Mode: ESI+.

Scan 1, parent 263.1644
81.0702 94 "C6H9+ (loss of C10H14O3)"
83.0494 23 "C5H7O+ (loss of C11H16O2)"
93.0700 26 "C7H9+ (loss of C9H14O3)"
95.0858 47 "C7H11+ (loss of C9H12O3)"
105.0701 38 "C8H9+ (loss of C8H14O3)"
107.0857 24 "C8H11+ (loss of C8H12O3)"
109.0287 47 "C6H5O2+ (loss of C10H18O)"
109.0650 27 "C7H9O+ (loss of C9H14O2)"
121.1013 39 "C9H13+ (loss of C7H10O3)"
123.0806 31 "C8H11O+ (loss of C8H12O2)"
133.1014 25 "C10H13+ (loss of C6H10O3)"
143.0858 48 "C11H11+ (loss of C5H12O3)"
157.1013 41 "C12H13+ (loss of C4H10O3)"
165.0915 37 "C10H13O2+ (loss of C6H10O)"
171.0811 29
171.1169 24 "C13H15+ (loss of C3H8O3)"
185.1329 33 "C14H17+ (loss of C2H6O3)"
191.1065 29 "C12H15O2+ (loss of C4H8O)"
199.1112 26 "C14H15O+ (loss of C2H8O2)"
199.1484 264 "C15H19+ (loss of CH2O2 + H2O)"
200.1521 38
213.1284 30 "C15H17O+ (loss of CH6O2)"
217.1232 37 "C14H17O2+ (loss of C2H6O)"
217.1592 516 "C15H21O+ (loss of CH2O2)"
218.1627 93
245.1540 122 "C16H21O2+ (loss of H2O)"
246.1584 28
263.1642 1000 "C16H23O3+ (precursor)"
Interpretation: C16H23O3+; most likely C16H22O3 as [M+H]+. No structure assigned. It comes off at 227 s.

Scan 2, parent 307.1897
67.0547 109 "C5H7+"
71.0859 196 "C5H11+"
81.0702 165 "C6H9+"
93.0702 188 "C7H9+"
95.0858 209 "C7H11+"
99.0806 123 "C6H11O+"
105.0701 148 "C8H9+"
107.0494 115 "C7H7O+"
107.0857 154 "C8H11+"
109.1014 104 "C8H13+ (loss of C10H14O4)"
119.0857 134 "C9H11+ (loss of C9H16O4)"
121.0650 255 "C8H9O+ (loss of C10H18O3)"
123.0808 130 "C8H11O+ (loss of C10H16O3)"
131.0854 105 "C10H11+ (loss of C8H16O4)"
135.0806 115 "C9H11O+ (loss of C9H16O3)"
135.1172 111 "C10H15+ (loss of C8H12O4)"
145.1013 128 "C11H13+ (loss of C7H14O4)"
147.0807 99 "C10H11O+ (loss of C8H16O3)"
161.0967 118 "C11H13O+ (loss of C7H14O3)"
229.1590 485 "C16H21O+ (loss of C2H6O3)"
243.1750 244 "C17H23O+ (loss of CH2O2 + H2O)"
261.1493 115 "C16H21O3+ (loss of C2H6O)"
261.1849 221 "C17H25O2+ (loss of CH2O2)"
271.1693 164 "C18H23O2+ (loss of 2 H2O)"
289.1443 128
289.1796 1000 "C18H25O3+ (loss of H2O)"
290.1832 244
307.1892 645 "C18H27O4+ (precursor)"
Interpretation: Tentative composition C18H27O4+. It comes off at 227 s.

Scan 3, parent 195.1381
55.0548 116 "C4H7+ (loss of C8H12O2)"
67.0547 629 "C5H7+ (loss of C7H12O2)"
69.0703 199 "C5H9+ (loss of C7H10O2)"
71.0495 69 "C4H7O+ (loss of C8H12O)"
79.0545 292 "C6H7+ (loss of C6H12O2)"
81.0338 95 "C5H5O+ (loss of C7H14O)"
81.0702 1000 "C6H9+ (loss of C6H10O2)"
82.0735 67
83.0494 91 "C5H7O+ (loss of C7H12O)"
83.0858 192 "C6H11+ (loss of C6H8O2)"
91.0544 259 "C7H7+ (loss of C5H12O2)"
93.0701 631 "C7H9+ (loss of C5H10O2)"
95.0857 329 "C7H11+ (loss of C5H8O2)"
97.0649 143 "C6H9O+ (loss of C6H10O)"
105.0700 90 "C8H9+ (loss of C4H10O2)"
107.0857 319 "C8H11+ (loss of C4H8O2)"
109.1013 65 "C8H13+ (loss of C4H6O2)"
111.0806 84 "C7H11O+ (loss of C5H8O)"
117.0700 165 "C9H9+ (loss of C3H10O2)"
121.0650 73 "C8H9O+ (loss of C4H10O)"
121.1013 136 "C9H13+ (loss of C3H6O2)"
131.0857 143 "C10H11+ (loss of C2H8O2)"
133.1013 386 "C10H13+ (loss of C2H6O2)"
135.1170 364 "C10H15+ (loss of C2H4O2)"
149.1327 344 "C11H17+ (loss of CH2O2)"
159.1171 260 "C12H15+ (loss of 2 H2O)"
177.1277 171 "C12H17O+ (loss of H2O)"
195.1381 353 "C12H19O2+ (precursor)"
Interpretation: Composition C12H19O2+; not identified further. It comes off at 228 s.

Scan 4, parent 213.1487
55.0548 106 "C4H7+ (loss of C8H14O3)"
67.0547 678 "C5H7+ (loss of C7H14O3)"
69.0703 223 "C5H9+ (loss of C7H12O3)"
71.0496 95 "C4H7O+ (loss of C8H14O2)"
79.0546 237 "C6H7+ (loss of C6H14O3)"
81.0702 1000 "C6H9+ (loss of C6H12O3)"
82.0735 65
83.0858 276 "C6H11+ (loss of C6H10O3)"
85.0286 99 "C4H5O2+ (loss of C8H16O)"
85.0650 72 "C5H9O+ (loss of C7H12O2)"
91.0544 178 "C7H7+ (loss of C5H14O3)"
93.0701 650 "C7H9+ (loss of C5H12O3)"
95.0857 293 "C7H11+ (loss of C5H10O3)"
97.0650 157 "C6H9O+ (loss of C6H12O2)"
107.0857 368 "C8H11+ (loss of C4H10O3)"
109.1013 69 "C8H13+ (loss of C4H8O3)"
111.0806 122 "C7H11O+ (loss of C5H10O2)"
117.0701 126 "C9H9+ (loss of C3H12O3)"
121.1014 190 "C9H13+ (loss of C3H8O3)"
123.1169 83 "C9H15+ (loss of C3H6O3)"
131.0858 133 "C10H11+ (loss of C2H10O3)"
133.1013 261 "C10H13+ (loss of C2H8O3)"
135.1169 277 "C10H15+ (loss of C2H6O3)"
149.1328 562 "C11H17+ (loss of CH2O2 + H2O)"
150.1361 88
159.1171 300 "C12H15+ (loss of 3 H2O)"
177.1277 112 "C12H17O+ (loss of 2 H2O)"
195.1381 161 "C12H19O2+ (loss of H2O)"
Interpretation: Composition C12H21O3+; not identified further. It comes off at 228 s.

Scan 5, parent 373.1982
67.0547 44 "C5H7+"
81.0702 33 "C6H9+"
91.0543 31 "C7H7+"
93.0700 48 "C7H9+"
95.0857 56 "C7H11+"
105.0700 42 "C8H9+"
107.0492 34 "C7H7O+"
107.0857 44 "C8H11+"
109.1014 41 "C8H13+"
111.0805 30 "C7H11O+"
119.0856 32 "C9H11+"
121.0286 43 "C7H5O2+"
121.0651 31 "C8H9O+"
121.1013 36 "C9H13+"
123.0806 32 "C8H11O+"
133.1013 30 "C10H13+"
137.0600 73 "C8H9O2+"
137.0962 74 "C9H13O+"
155.1069 44 "C9H15O2+"
161.0964 29 "C11H13O+"
167.0702 49 "C9H11O3+"
275.2012 28 "C18H27O2+ (loss of C2H3NaO3)"
297.1854 48 "C20H25O2+ (loss of H5NaO3)"
333.2065 35 "C20H29O4+ (loss of HNaO)"
339.1819 35
355.1890 143 "C20H28NaO4+ (loss of H2O)"
356.1919 33
373.1995 1000 "C20H30NaO5+ (precursor)"
Interpretation: C20H30NaO5+; most likely C20H30O5 as [M+Na]+. No structure assigned. It comes off at 229 s.

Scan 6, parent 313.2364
55.0548 224 "C4H7+"
67.0547 728 "C5H7+"
69.0703 449 "C5H9+"
71.0860 227 "C5H11+"
79.0545 353 "C6H7+"
81.0702 690 "C6H9+"
83.0858 337 "C6H11+"
93.0701 546 "C7H9+"
95.0857 578 "C7H11+"
97.1014 384 "C7H13+"
107.0857 483 "C8H11+"
109.1014 863 "C8H13+"
119.0858 266 "C9H11+ (loss of C9H22O4)"
121.1013 458 "C9H13+ (loss of C9H20O4)"
123.0807 213 "C8H11O+ (loss of C10H22O3)"
123.1169 197 "C9H15+ (loss of C9H18O4)"
125.0962 433 "C8H13O+ (loss of C10H20O3)"
133.1014 240 "C10H13+ (loss of C8H20O4)"
135.1172 323 "C10H15+ (loss of C8H18O4)"
137.0962 288 "C9H13O+ (loss of C9H20O3)"
139.1119 421 "C9H15O+ (loss of C9H18O3)"
147.1170 244 "C11H15+ (loss of C7H18O4)"
149.1328 286 "C11H17+ (loss of C7H16O4)"
155.1070 248
173.1178 557
277.2162 1000 "C18H29O2+ (loss of 2 H2O)"
278.2194 219
295.2265 594 "C18H31O3+ (loss of H2O)"
Interpretation: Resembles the [M+H-H2O]+ spectrum of FA 18:2;O3 (m/z 311.2217); the precursor differs by +H2. That gives C18H33O4+. Most simply two more hydrogens (a reduced form), position undetermined. The scaffold is a hypothesis. It comes off at 229 s.

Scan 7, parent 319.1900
67.0548 193 "C5H7+"
69.0704 207 "C5H9+"
81.0703 492 "C6H9+"
85.0652 241 "C5H9O+"
91.0546 262 "C7H7+"
93.0700 242 "C7H9+"
95.0857 636 "C7H11+"
107.0856 475 "C8H11+"
109.1013 589 "C8H13+"
115.0757 364 "C6H11O2+"
119.0856 224 "C9H11+"
125.0963 243 "C8H13O+ (loss of C11H14O3)"
131.0859 248 "C10H11+ (loss of C9H16O4)"
133.1012 208 "C10H13+ (loss of C9H14O4)"
135.1171 193 "C10H15+ (loss of C9H12O4)"
137.0600 201 "C8H9O2+ (loss of C11H18O2)"
147.1170 329 "C11H15+ (loss of C8H12O4)"
159.1174 218 "C12H15+ (loss of C7H12O4)"
177.0550 278 "C10H9O3+ (loss of C9H18O)"
187.1127 253 "C13H15O+ (loss of C6H12O3)"
227.1800 330 "C17H23+ (loss of C2H4O4)"
255.1749 735 "C18H23O+ (loss of CH2O2 + H2O)"
272.2094 199
273.1850 548 "C18H25O2+ (loss of CH2O2)"
283.1702 245 "C19H23O2+ (loss of 2 H2O)"
301.1795 489 "C19H25O3+ (loss of H2O)"
301.2165 194
319.1903 1000 "C19H27O4+ (precursor)"
Interpretation: Composition C19H27O4+; not identified further. It comes off at 230 s.

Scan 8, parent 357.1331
67.0547 359 "C5H7+"
71.0860 334 "C5H11+"
81.0701 368 "C6H9+"
93.0701 542 "C7H9+"
95.0856 1000 "C7H11+"
99.0809 354 "C6H11O+"
107.0855 349 "C8H11+"
109.1014 662 "C8H13+"
119.0858 380 "C9H11+"
121.0650 394 "C8H9O+"
123.0805 404 "C8H11O+"
125.0967 355 "C8H13O+"
133.1015 351 "C10H13+"
137.0598 990 "C8H9O2+"
139.0751 361 "C8H11O2+"
149.0601 334 "C9H9O2+"
151.0758 490 "C9H11O2+"
161.0603 447 "C10H9O2+ (loss of C10H12O4)"
161.0967 386 "C11H13O+ (loss of C9H8O5)"
167.0708 364 "C9H11O3+ (loss of C11H10O3)"
169.0868 359 "C9H13O3+ (loss of C11H8O3)"
279.1009 360 "C18H15O3+ (loss of C2H6O3)"
305.1747 511
307.0954 743 "C19H15O4+ (loss of CH6O2)"
321.1137 388 "C20H17O4+ (loss of 2 H2O)"
323.1842 469
325.1074 472 "C19H17O5+ (loss of CH4O)"
357.1331 520 "C20H21O6+ (precursor)"
Interpretation: Composition C20H21O6+; not identified further. It comes off at 231 s.

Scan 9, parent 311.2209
55.0548 215 "C4H7+"
57.0705 259 "C4H9+"
67.0547 378 "C5H7+"
69.0703 229 "C5H9+"
71.0859 265 "C5H11+"
79.0545 286 "C6H7+"
81.0702 563 "C6H9+"
83.0859 366 "C6H11+"
85.0651 314 "C5H9O+"
91.0543 214 "C7H7+"
93.0701 419 "C7H9+"
95.0857 650 "C7H11+"
97.1014 359 "C7H13+"
99.0805 285 "C6H11O+"
107.0858 458 "C8H11+"
109.1013 337 "C8H13+"
119.0858 210 "C9H11+ (loss of C9H20O4)"
121.1015 292 "C9H13+ (loss of C9H18O4)"
125.0964 447 "C8H13O+ (loss of C10H18O3)"
131.0862 217 "C10H11+ (loss of C8H20O4)"
133.1011 348 "C10H13+ (loss of C8H18O4)"
137.0963 208 "C9H13O+ (loss of C9H18O3)"
145.1011 212 "C11H13+ (loss of C7H18O4)"
147.1171 216 "C11H15+ (loss of C7H16O4)"
189.1126 261 "C9H17O4+ (loss of C9H14)"
275.2005 1000 "C18H27O2+ (loss of 2 H2O)"
293.2105 806 "C18H29O3+ (loss of H2O)"
294.2144 230
Interpretation: Composition C18H31O4+; not identified further. It comes off at 231 s.

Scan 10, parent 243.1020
81.0702 30 "C6H9+ (loss of C9H6O3)"
91.0544 96 "C7H7+ (loss of C8H8O3)"
95.0856 40 "C7H11+ (loss of C8H4O3)"
105.0337 33 "C7H5O+ (loss of C8H10O2)"
105.0701 74 "C8H9+ (loss of C7H6O3)"
107.0492 81 "C7H7O+ (loss of C8H8O2)"
119.0493 158 "C8H7O+ (loss of C7H8O2)"
121.0650 204 "C8H9O+ (loss of C7H6O2)"
123.0442 71 "C7H7O2+ (loss of C8H8O)"
125.0597 25 "C7H9O2+ (loss of C8H6O)"
133.0650 194 "C9H9O+ (loss of C6H6O2)"
134.0682 23
135.0443 44 "C8H7O2+ (loss of C7H8O)"
137.0604 30 "C8H9O2+ (loss of C7H6O)"
145.0651 31 "C10H9O+ (loss of C5H6O2)"
147.0807 34 "C10H11O+ (loss of C5H4O2)"
149.0600 269 "C9H9O2+ (loss of C6H6O)"
150.0662 28
159.0807 26 "C11H11O+ (loss of C4H4O2)"
161.1324 58
165.0702 41 "C13H9+ (loss of C2H6O3)"
179.1433 24
183.0810 47 "C13H11O+ (loss of C2H4O2)"
197.0960 25 "C14H13O+ (loss of CH2O2)"
211.0758 54 "C14H11O2+ (loss of CH4O)"
225.0917 40 "C15H13O2+ (loss of H2O)"
228.0793 36 "C14H12O3+•"
243.1018 1000 "C15H15O3+ (precursor)"
Interpretation: Composition C15H15O3+; not identified further. It comes off at 232 s.

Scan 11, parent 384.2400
59.0609 87
93.0699 72 "C7H9+"
95.0855 104 "C7H11+"
107.0857 476 "C8H11+"
109.1014 87 "C8H13+"
115.0392 89 "C5H7O3+"
121.1013 130 "C9H13+"
149.0963 565 "C10H13O+"
155.1070 142 "C9H15O2+"
167.1069 1000 "C10H15O2+"
168.1104 96
181.0499 338 "C9H9O4+"
181.0856 78 "C10H13O3+"
189.1639 132 "C14H21+ (loss of C6H13NO6)"
219.1379 93 "C14H19O2+ (loss of C6H15NO4)"
231.0654 238
243.1743 77 "C17H23O+ (loss of C3H11NO5)"
257.1911 69 "C18H25O+ (loss of C2H9NO5)"
275.2004 83 "C18H27O2+ (loss of C2H7NO4)"
277.0858 95
285.1855 121 "C19H25O2+ (loss of CH9NO4)"
303.1952 349 "C19H27O3+ (loss of CH7NO3)"
304.1984 68
305.0806 216
321.2056 266 "C19H29O4+ (loss of CH5NO2)"
323.0917 72
349.2019 180 "C20H29O5+ (loss of H2O + NH3)"
367.2104 71 "C20H31O6+ (loss of NH3)"
Interpretation: C20H34NO6+; most likely C20H30O6 as [M+NH4]+. No structure assigned. It comes off at 233 s.

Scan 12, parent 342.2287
71.0859 406 "C5H11+"
79.0546 114 "C6H7+"
81.0702 113 "C6H9+"
93.0701 106 "C7H9+"
95.0857 189 "C7H11+"
97.0650 111 "C6H9O+"
99.0806 401 "C6H11O+"
105.0700 409 "C8H9+"
107.0493 217 "C7H7O+"
119.0857 147 "C9H11+"
123.0806 402 "C8H11O+"
133.0650 145 "C9H9O+"
137.0599 115 "C8H9O2+"
145.1014 153 "C11H13+ (loss of C7H19NO5)"
151.0756 789 "C9H11O2+ (loss of C9H21NO3)"
163.1121 194 "C11H15O+ (loss of C7H17NO4)"
169.0862 1000 "C9H13O3+ (loss of C9H19NO2)"
170.0896 104
173.0965 123 "C12H13O+ (loss of C6H19NO4)"
177.1276 411 "C12H17O+ (loss of C6H15NO4)"
191.1069 300
209.1175 973 "C12H17O3+ (loss of C6H15NO2)"
210.1210 161
243.1745 118 "C17H23O+ (loss of CH9NO4)"
271.1693 203 "C18H23O2+ (loss of H9NO3)"
289.1798 408 "C18H25O3+ (loss of 2 H2O + NH3)"
307.1901 724 "C18H27O4+ (loss of H2O + NH3)"
308.1932 126
Interpretation: C18H32NO5+; most likely C18H28O5 as [M+NH4]+. No structure assigned. It comes off at 235 s.

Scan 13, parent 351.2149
59.0497 34
81.0701 33
95.0856 45 "C7H11+"
107.0857 42 "C8H11+"
109.1015 40 "C8H13+"
121.0652 36
133.1014 34
145.1015 51 "C11H13+"
157.1016 44 "C12H13+ (loss of C8H18O5)"
195.1172 54
199.1483 43 "C15H19+ (loss of C5H12O5)"
211.1485 84
217.1588 39
251.1798 162 "C19H23+ (loss of CH8O5)"
252.1829 48
269.1901 329 "C19H25O+ (loss of CH6O4)"
270.1935 90
271.2050 64 "C19H27O+ (loss of CH4O4)"
287.2003 128 "C19H27O2+ (loss of CH2O2 + H2O)"
289.1792 40
297.1846 1000 "C20H25O2+ (loss of 3 H2O)"
298.1880 333
299.1932 47
315.1956 484 "C20H27O3+ (loss of 2 H2O)"
316.1987 150
317.2092 69
333.2054 114 "C20H29O4+ (loss of H2O)"
351.2150 942 "C20H31O5+ (precursor)"
Interpretation: C20H31O5+; most likely C20H30O5 as [M+H]+. No structure assigned. It comes off at 236 s.

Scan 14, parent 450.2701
55.0548 39
57.0339 19
67.0546 34
79.0545 22
81.0701 26
83.0858 65 "C6H11+"
93.0700 23
97.1013 266 "C7H13+"
98.1046 19
107.0856 63 "C8H11+"
109.1017 20
125.0963 438 "C8H13O+"
126.0998 35
135.0805 53 "C9H11O+"
143.1067 26
153.0913 47 "C9H13O2+"
171.1017 128 "C9H15O3+"
189.1123 498 "C9H17O4+"
190.1157 51
227.1281 700 "C12H19O4+"
228.1316 93
245.1384 1000 "C12H21O5+"
246.1418 146
369.1144 21
397.2221 117 "C21H33O7+ (loss of 2 H2O + NH3)"
398.2262 35
415.2332 291 "C21H35O8+ (loss of H2O + NH3)"
416.2361 70
Interpretation: Tentative composition C21H40NO9+. It comes off at 236 s.

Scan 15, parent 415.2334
55.0548 161 "C4H7+"
67.0547 81 "C5H7+"
69.0339 61 "C4H5O+"
69.0703 45 "C5H9+"
79.0545 56 "C6H7+"
81.0701 89 "C6H9+"
83.0859 214 "C6H11+"
93.0701 68 "C7H9+"
97.1013 715 "C7H13+"
98.1046 52
107.0858 222 "C8H11+"
109.1013 46 "C8H13+"
111.0804 48 "C7H11O+"
125.0963 1000 "C8H13O+"
126.0999 103
135.0806 82 "C9H11O+"
143.1069 63 "C8H15O2+"
153.0913 67 "C9H13O2+"
167.0709 60 "C9H11O3+"
171.1021 140 "C9H15O3+"
189.1124 628 "C9H17O4+"
190.1152 54
227.1280 416 "C12H19O4+ (loss of C9H16O4)"
373.1991 160
374.2022 54
375.2137 47
397.2206 67 "C21H33O7+ (loss of H2O)"
415.2336 374 "C21H35O8+ (precursor)"
Interpretation: Composition C21H35O8+; not identified further. It comes off at 237 s.

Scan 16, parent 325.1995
71.0860 450 "C5H11+"
79.0544 275 "C6H7+"
81.0702 398 "C6H9+"
93.0698 342 "C7H9+"
95.0856 472 "C7H11+"
99.0806 333 "C6H11O+"
105.0701 467 "C8H9+"
107.0855 335 "C8H11+"
109.0648 297 "C7H9O+"
123.0806 446 "C8H11O+"
131.0857 316 "C10H11+ (loss of C8H18O5)"
133.1016 237 "C10H13+ (loss of C8H16O5)"
145.1017 246 "C11H13+ (loss of C7H16O5)"
147.1172 309 "C11H15+ (loss of C7H14O5)"
151.0754 418 "C9H11O2+ (loss of C9H18O3)"
169.0863 385 "C9H13O3+ (loss of C9H16O2)"
191.1074 224 "C12H15O2+ (loss of C6H14O3)"
193.1226 387 "C12H17O2+ (loss of C6H12O3)"
213.1636 516 "C16H21+ (loss of C2H8O5)"
231.1747 1000 "C16H23O+ (loss of C2H6O4)"
243.1745 230 "C17H23O+ (loss of CH6O4)"
247.1697 296 "C16H23O2+ (loss of C2H6O3)"
261.1855 316 "C17H25O2+ (loss of CH2O2 + H2O)"
271.1693 292 "C18H23O2+ (loss of 3 H2O)"
273.1851 387
289.1795 655 "C18H25O3+ (loss of 2 H2O)"
291.1953 688
307.1901 711 "C18H27O4+ (loss of H2O)"
Interpretation: Composition C18H29O5+; not identified further. It comes off at 240 s.

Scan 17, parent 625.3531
145.0650 15
171.1175 13
185.0963 639 "C13H13O+"
186.0997 71
197.0962 45 "C14H13O+"
211.1121 46 "C15H15O+"
249.1640 10
267.1744 76 "C19H23O+"
268.1779 15
313.1794 1000 "C20H25O3+"
314.1828 199
447.3474 15
Interpretation: Composition C40H49O6+; not identified further. It comes off at 240 s.

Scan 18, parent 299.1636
81.0703 130 "C6H9+"
93.0703 84 "C7H9+"
95.0857 189 "C7H11+"
107.0856 233 "C8H11+ (loss of C11H12O3)"
109.1013 157 "C8H13+ (loss of C11H10O3)"
121.1014 184 "C9H13+ (loss of C10H10O3)"
131.0857 282 "C10H11+ (loss of C9H12O3)"
133.1013 143 "C10H13+ (loss of C9H10O3)"
145.1013 230 "C11H13+ (loss of C8H10O3)"
147.1171 144 "C11H15+ (loss of C8H8O3)"
155.0857 1000 "C12H11+ (loss of C7H12O3)"
156.0892 126
157.1015 122 "C12H13+ (loss of C7H10O3)"
159.0808 203 "C11H11O+ (loss of C8H12O2)"
159.1170 80 "C12H15+ (loss of C7H8O3)"
169.1013 87 "C13H13+ (loss of C6H10O3)"
171.1170 267 "C13H15+ (loss of C6H8O3)"
183.1169 93 "C14H15+ (loss of C5H8O3)"
193.1224 87 "C12H17O2+ (loss of C7H6O)"
197.1326 308 "C15H17+ (loss of C4H6O3)"
209.1331 108 "C16H17+ (loss of C3H6O3)"
211.1485 387 "C16H19+ (loss of C3H4O3)"
212.1517 81
253.1588 673 "C18H21O+ (loss of CH2O2)"
253.1953 732
254.1619 153
254.1987 184
299.1639 956 "C19H23O3+ (precursor)"
Interpretation: Composition C19H23O3+; not identified further. It comes off at 241 s.
Structure candidates for C19H22O3 [M+H]+, most likely first: CC(=O)c1ccc2c(c1)C1C(=O)OCC3(C)CCCC2(C)C13 7% | CC(C)c1ccc2c(c1)C(=O)CC1C3(C)CCCC21OC3=O 4% | something else 89%

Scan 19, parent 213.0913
67.0547 13
79.0545 21
81.0338 11
81.0701 18
83.0859 10
91.0544 103 "C7H7+ (loss of C7H6O2)"
93.0700 12
103.0544 65 "C8H7+ (loss of C6H6O2)"
105.0337 13
107.0493 340 "C7H7O+ (loss of C7H6O)"
108.0525 26
109.0286 26
121.0285 60 "C7H5O2+ (loss of C7H8)"
129.0700 19
135.0442 963 "C8H7O2+ (loss of C6H6)"
136.0476 82
143.0857 19
149.1329 10
152.0619 12
157.1015 10
165.0702 12
167.0858 82 "C13H11+ (loss of CH2O2)"
168.0892 12
177.0701 25
185.0964 16
195.0807 44 "C14H11O+ (loss of H2O)"
196.0845 10
213.0913 1000 "C14H13O2+ (precursor)"
Interpretation: Composition C14H13O2+; not identified further. It comes off at 242 s.

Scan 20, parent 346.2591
67.0547 146 "C5H7+"
71.0860 193 "C5H11+"
81.0338 157 "C5H5O+"
81.0702 148 "C6H9+"
83.0858 194 "C6H11+"
93.0701 130 "C7H9+"
95.0493 131 "C6H7O+"
95.0857 116 "C7H11+"
97.1013 159 "C7H13+"
99.0806 173 "C6H11O+"
107.0857 119 "C8H11+"
109.1014 207 "C8H13+"
121.1014 97 "C9H13+"
125.0963 169 "C8H13O+"
139.1119 297 "C9H15O+"
151.1121 103 "C10H15O+ (loss of C8H21NO4)"
155.1070 127 "C9H15O2+ (loss of C9H21NO3)"
157.1226 471 "C9H17O2+ (loss of C9H19NO3)"
163.1120 155 "C11H15O+ (loss of C7H21NO4)"
173.1178 214 "C9H17O3+ (loss of C9H19NO2)"
189.1125 132 "C9H17O4+ (loss of C9H19NO)"
193.1225 363
211.1332 844
212.1365 127
275.2006 176 "C18H27O2+ (loss of H9NO3)"
293.2111 1000 "C18H29O3+ (loss of 2 H2O + NH3)"
294.2144 242
311.2216 287 "C18H31O4+ (loss of H2O + NH3)"
Interpretation: C18H36NO5+; most likely C18H32O5 as [M+NH4]+. No structure assigned. It comes off at 243 s.

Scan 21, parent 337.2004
81.0702 65 "C6H9+"
93.0700 57 "C7H9+"
95.0857 74 "C7H11+"
107.0857 66 "C8H11+"
109.1013 46 "C8H13+"
119.0856 39
121.1011 44 "C9H13+"
123.0442 62 "C7H7O2+"
123.0805 48 "C8H11O+"
125.0961 45 "C8H13O+"
137.0962 78 "C9H13O+"
145.1015 43 "C11H13+ (loss of C8H16O5)"
159.1171 80 "C12H15+ (loss of C7H14O5)"
163.1122 45 "C11H15O+ (loss of C8H14O4)"
177.1273 60 "C12H17O+ (loss of C7H12O4)"
187.1119 106 "C13H15O+ (loss of C6H14O4)"
191.1072 45 "C12H15O2+ (loss of C7H14O3)"
205.1227 98 "C13H17O2+ (loss of C6H12O3)"
227.1796 57 "C17H23+ (loss of C2H6O5)"
233.1174 108 "C14H17O3+ (loss of C5H12O2)"
245.1899 65 "C17H25O+ (loss of C2H4O4)"
251.1279 108 "C14H19O4+ (loss of C5H10O)"
255.1742 92 "C18H23O+ (loss of CH6O4)"
273.1850 131 "C18H25O2+ (loss of CH2O2 + H2O)"
301.1796 62 "C19H25O3+ (loss of 2 H2O)"
319.1904 1000 "C19H27O4+ (loss of H2O)"
320.1935 252
337.1989 61 "C19H29O5+ (precursor)"
Interpretation: Tentative composition C19H29O5+. It comes off at 243 s.

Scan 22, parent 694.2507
107.0493 52 "C7H7O+"
121.0286 555 "C7H5O2+"
122.0319 31
167.0706 99 "C9H11O3+"
201.0911 18
229.0877 100 "C17H11N+•"
231.1022 50 "C14H15O3+"
248.0829 17
263.1063 56 "C18H15O2+"
276.0769 17
290.0939 21
291.1011 75 "C19H15O3+"
308.1034 28
319.0968 46 "C20H15O4+"
320.1023 18
323.1273 59 "C20H19O4+"
324.1312 19
336.0994 43
337.1069 28
351.1232 134 "C21H19O5+"
352.1290 44
353.1008 29
359.1831 24
368.1259 86
369.1305 16
383.1495 1000 "C22H23O6+"
384.1532 195
521.1819 20
Interpretation: C36H40NO13+; most likely C36H36O13 as [M+NH4]+. No structure assigned. It comes off at 244 s.

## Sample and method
Instrument: Q Exactive
Material: bedding
Run type: medium control
Title: ONR RatStudy
Tags: Sleep Deprivation
